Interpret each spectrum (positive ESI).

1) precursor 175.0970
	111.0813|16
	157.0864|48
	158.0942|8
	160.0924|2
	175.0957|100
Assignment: Ion C8H15O4+, likely [M+H]+ of C8H14O4; structure open. Confidence 0.96. Retention 2.6 min.
Possible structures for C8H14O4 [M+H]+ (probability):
  Suberic acid, O=C(O)CCCCCCC(=O)O 30%
  something else 70%

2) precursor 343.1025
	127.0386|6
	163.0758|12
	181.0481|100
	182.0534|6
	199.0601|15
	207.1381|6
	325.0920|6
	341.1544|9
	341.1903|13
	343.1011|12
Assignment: The ion is C15H19O9+. Confidence 0.99. Retention 2.7 min.

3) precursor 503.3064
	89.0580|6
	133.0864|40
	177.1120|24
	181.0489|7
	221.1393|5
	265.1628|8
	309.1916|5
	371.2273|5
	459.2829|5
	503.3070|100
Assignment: The ion is C22H47O12+. Confidence 0.93. Retention 2.8 min.

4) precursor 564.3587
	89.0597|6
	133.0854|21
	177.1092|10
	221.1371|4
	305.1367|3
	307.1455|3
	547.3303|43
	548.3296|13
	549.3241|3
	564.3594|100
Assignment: The ion is C24H54NO13+. Likely class: Organooxygen compounds. Confidence 1.00. Retention 2.8 min.

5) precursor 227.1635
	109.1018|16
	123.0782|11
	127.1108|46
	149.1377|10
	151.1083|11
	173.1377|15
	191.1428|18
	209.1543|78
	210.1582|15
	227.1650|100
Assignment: Ion C13H23O3+, likely [M+H]+ of C13H22O3; structure open. Confidence 0.92. Retention 3.0 min.

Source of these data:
Organism or sample type: Homo sapiens
Instrument: maXis
Preparation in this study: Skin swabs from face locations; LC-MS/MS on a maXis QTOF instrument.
Treatment: Colgate facial cleanser
Time: day 1, 24 hours after first use
Material: facial skin swab
Dataset: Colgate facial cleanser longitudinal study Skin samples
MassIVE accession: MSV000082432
